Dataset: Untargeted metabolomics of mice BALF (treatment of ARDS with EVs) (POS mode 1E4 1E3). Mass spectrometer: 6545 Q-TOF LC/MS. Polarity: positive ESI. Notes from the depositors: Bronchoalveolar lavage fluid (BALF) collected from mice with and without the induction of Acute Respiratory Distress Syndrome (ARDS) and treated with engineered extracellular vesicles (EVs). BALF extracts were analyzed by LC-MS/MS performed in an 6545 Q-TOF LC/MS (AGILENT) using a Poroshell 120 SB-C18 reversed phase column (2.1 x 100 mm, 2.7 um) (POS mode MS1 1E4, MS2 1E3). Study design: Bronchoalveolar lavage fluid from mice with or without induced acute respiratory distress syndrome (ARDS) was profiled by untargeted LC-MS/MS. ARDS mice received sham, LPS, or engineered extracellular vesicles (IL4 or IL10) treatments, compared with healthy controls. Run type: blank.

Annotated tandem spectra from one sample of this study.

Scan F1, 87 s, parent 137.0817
#1 55.054 [0.97] (C4H7+ loss of CH6O4)
#2 71.049 [1.00] (C4H7O+ loss of CH6O3)
#3 71.076 [0.02]
#4 83.047 [0.08]
#5 91.052 [0.19]
#6 101.058 [0.20] (C5H9O2+ loss of 2 H2O)
#7 118.920 [0.17]
#8 119.071 [0.06] (C5H11O3+ loss of H2O)
C5H13O4+; most likely C5H12O4 as [M+H]+. No structure assigned. Class: Organooxygen compounds.
Possible structures for C5H12O4 [M+H]+ (probability): Pentaerythritol, OCC(CO)(CO)CO 44% | 2-Methylerythritol, CC(O)(CO)C(O)CO 8% | 3-(hydroxymethyl)butane-1,2,4-triol, OCC(O)C(CO)CO 7% | 5-Deoxyribitol, CC(O)C(O)C(O)CO 5% | 2-Deoxy-erythro-pentitol, OCCC(O)C(O)CO 4% | none of these 32%

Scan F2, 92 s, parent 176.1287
#1 70.065 [0.11] (C4H8N+)
#2 72.078 [0.16]
#3 82.063 [0.11]
#4 82.943 [0.05]
#5 98.098 [0.15] (C6H12N+ loss of C2H6O3)
#6 99.066 [0.05]
#7 100.076 [0.23] (C5H10NO+ loss of C3H8O2)
#8 112.115 [0.13]
#9 116.069 [0.08]
#10 116.109 [0.17]
#11 130.124 [0.32]
#12 140.107 [0.12] (C8H14NO+ loss of 2 H2O)
#13 158.118 [1.00] (C8H16NO2+ loss of H2O)
#14 176.130 [0.42]
C8H18NO3+; most likely C8H17NO3 as [M+H]+. No structure assigned.

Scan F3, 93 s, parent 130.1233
#1 59.048 [0.63] (C3H7O+ loss of C4H9N)
#2 59.086 [0.02]
#3 72.082 [0.69] (C4H10N+ loss of C3H6O)
#4 81.069 [0.12] (C6H9+ loss of CH7NO)
#5 84.079 [0.43]
#6 88.082 [0.06]
#7 88.111 [0.09] (C5H14N+ loss of C2H2O)
#8 112.106 [0.16]
#9 112.119 [0.04]
#10 113.104 [0.12]
#11 130.122 [1.00] (precursor)
C7H16NO+; most likely C7H15NO as [M+H]+. No structure assigned.
Possible structures for C7H15NO [M+H]+ (probability): 2-[[(E)-but-1-enyl]amino]propan-2-ol, CCC=CNC(C)(C)O 7% | C=C(C)N(C)C(C)CO (in silico) 5% | none of these 88%

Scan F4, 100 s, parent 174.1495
#1 55.056 [0.05] (C4H7+)
#2 58.066 [0.11] (C3H8N+)
#3 59.047 [0.12]
#4 69.071 [0.09] (C5H9+)
#5 70.065 [0.14] (C4H8N+)
#6 81.070 [0.27] (C6H9+ loss of C3H11NO2)
#7 84.079 [0.11]
#8 86.095 [0.06]
#9 98.097 [0.85] (C6H12N+ loss of C3H8O2)
#10 114.092 [0.20] (C6H12NO+ loss of C3H8O)
#11 115.101 [0.08]
#12 116.107 [0.15] (C6H14NO+ loss of C3H6O)
#13 156.140 [0.30] (C9H18NO+ loss of H2O)
#14 174.149 [1.00] (precursor)
Composition C9H20NO2+; not identified further.

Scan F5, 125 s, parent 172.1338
#1 55.053 [0.08] (C4H7+)
#2 58.065 [0.06] (C3H8N+)
#3 59.049 [0.06] (C3H7O+)
#4 70.065 [0.08] (C4H8N+)
#5 79.052 [0.07]
#6 84.044 [0.08] (C4H6NO+ loss of C5H12O)
#7 94.065 [0.09] (C6H8N+ loss of C3H10O2)
#8 96.081 [0.16] (C6H10N+ loss of C3H8O2)
#9 101.059 [0.10] (C5H9O2+ loss of C4H9N)
#10 112.109 [0.13]
#11 113.083 [0.20]
#12 114.092 [0.33] (C6H12NO+ loss of C3H6O)
#13 130.086 [0.11] (C6H12NO2+ loss of C3H6)
#14 172.134 [1.00] (precursor)
Composition C9H18NO2+; not identified further.

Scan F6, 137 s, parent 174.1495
#1 56.046 [0.03]
#2 80.947 [0.02]
#3 81.951 [0.05]
#4 84.958 [0.04]
#5 87.010 [0.03]
#6 98.097 [0.16] (C6H12N+ loss of C3H8O2)
#7 108.084 [0.02]
#8 116.106 [0.13] (C6H14NO+ loss of C3H6O)
#9 116.144 [0.04] (C7H18N+ loss of C2H2O2)
#10 120.954 [0.08]
#11 138.963 [0.03]
#12 142.950 [0.07]
#13 156.139 [0.17] (C9H18NO+ loss of H2O)
#14 174.150 [1.00] (precursor)
Composition C9H20NO2+; not identified further.
Possible structures (probability): Triisopropanolamine, CC(O)CN(CC(C)O)CC(C)O as [M+H-H2O]+ 30% | CCCN(CC(C)=O)CC(C)O as [M+H]+ (in silico) 4% | none of these 66%

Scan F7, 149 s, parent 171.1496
#1 55.054 [0.15] (C4H7+)
#2 58.065 [1.00] (C3H8N+)
#3 68.050 [0.02]
#4 69.069 [0.02]
#5 73.075 [0.03]
#6 82.065 [0.05] (C5H8N+ loss of C4H11NO)
#7 96.081 [0.17] (C6H10N+ loss of C3H9NO)
#8 97.090 [0.03]
#9 113.108 [0.06] (C6H13N2+ loss of C3H6O)
#10 114.091 [0.03]
#11 121.007 [0.02]
#12 153.140 [0.05] (C9H17N2+ loss of H2O)
#13 154.125 [0.13]
#14 171.150 [0.47] (precursor)
C9H19N2O+; most likely C9H18N2O as [M+H]+. No structure assigned.
Possible structures for C9H18N2O [M+H]+ (probability): CC1(C)CC(=NO)CC(C)(C)N1 38% | none of these 62%

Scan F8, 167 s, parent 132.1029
#1 56.944 [0.01]
#2 85.945 [0.01]
#3 85.961 [0.04]
#4 86.097 [0.20] (C5H12N+ loss of CH2O2)
#5 101.941 [0.05]
#6 114.053 [0.01]
#7 132.102 [1.00] (precursor)
C6H14NO2+; most likely C6H13NO2 as [M+H]+. No structure assigned. Class: Carboxylic acids and derivatives.
Possible structures for C6H13NO2 [M+H]+ (probability): Isoleucine, CCC(C)C(N)C(=O)O 30% | Leucine, CC(C)CC(N)C(=O)O 5% | none of these 65%

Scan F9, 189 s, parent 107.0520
#1 60.973 [0.02]
#2 74.886 [0.01]
#3 74.931 [0.11]
#4 75.002 [0.05]
#5 75.026 [0.12] (C3H7S+ loss of CH4O)
#6 77.017 [0.12]
#7 78.927 [0.03]
#8 78.998 [0.02]
#9 88.952 [0.10]
#10 89.041 [1.00] (C4H9S+ loss of H2O)
#11 89.076 [0.01]
#12 97.958 [0.03]
#13 105.013 [0.03]
#14 107.052 [0.82] (precursor)
C4H11OS+; most likely C4H10OS as [M+H]+. No structure assigned.
Possible structures for C4H10OS [M+H]+ (probability): Methionol, CSCCCO 41% | 2-ethylsulfanylethanol, CCSCCO 7% | CC(C)=[SH](C)=O 3% | CC=S(C)(C)=O 3% | none of these 46%

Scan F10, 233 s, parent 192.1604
#1 58.066 [0.12] (C3H8N+)
#2 59.048 [0.21] (C3H7O+)
#3 69.069 [0.09] (C5H9+)
#4 84.959 [0.27]
#5 87.041 [0.11]
#6 98.096 [0.30] (C6H12N+ loss of C3H10O3)
#7 99.083 [0.10]
#8 116.108 [0.20] (C6H14NO+ loss of C3H8O2)
#9 134.071 [0.11]
#10 134.117 [0.11] (C6H16NO2+ loss of C3H6O)
#11 155.884 [0.16]
#12 156.138 [0.16] (C9H18NO+ loss of 2 H2O)
#13 174.150 [1.00] (C9H20NO2+ loss of H2O)
#14 192.161 [0.68] (precursor)
C9H22NO3+; most likely C9H21NO3 as [M+H]+. No structure assigned.
Possible structures for C9H21NO3 [M+H]+ (probability): Triisopropanolamine, CC(O)CN(CC(C)O)CC(C)O 29% | none of these 71%

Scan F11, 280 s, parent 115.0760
#1 55.015 [0.04]
#2 58.953 [0.05]
#3 67.055 [0.02]
#4 68.983 [0.13]
#5 69.070 [0.26] (C5H9+ loss of CH2O2)
#6 78.921 [0.05]
#7 79.054 [0.03]
#8 84.959 [0.03]
#9 95.046 [0.05]
#10 97.065 [1.00] (C6H9O+ loss of H2O)
#11 97.101 [0.02]
#12 97.911 [0.01]
C6H11O2+; most likely C6H10O2 as [M+H]+. No structure assigned.
Possible structures for C6H10O2 [M+H]+ (probability): 2-Hexenoic acid, CCCC=CC(=O)O 14% | Gamma-Caprolactone, CCC1CCC(=O)O1 9% | 4-Methyl-2-pentenoic acid, CC(C)C=CC(=O)O 7% | Hexane-2,5-dione, CC(=O)CCC(C)=O 7% | 3-methyl-2Z-pentenoic acid, CCC(C)=CC(=O)O 4% | none of these 59%

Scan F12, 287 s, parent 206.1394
#1 57.070 [0.10] (C4H9+)
#2 58.065 [0.27] (C3H8N+)
#3 69.078 [0.07]
#4 74.023 [0.35] (C2H4NO2+)
#5 76.076 [1.00] (C3H10NO+)
#6 85.066 [0.07] (C5H9O+)
#7 95.048 [0.06] (C6H7O+)
#8 102.055 [0.26] (C4H8NO2+)
#9 103.075 [0.05] (C5H11O2+)
#10 155.977 [0.08]
#11 157.930 [0.07]
#12 170.117 [0.13] (C9H16NO2+ loss of 2 H2O)
#13 188.130 [0.23] (C9H18NO3+ loss of H2O)
#14 206.140 [0.32] (precursor)
[M+H]+ of C9H19NO4. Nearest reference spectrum Dexpanthenol, CC(C)(CO)C(O)C(=O)NCCCO; the fit is partial, so an isomer is as likely. (Fatty Acyls)
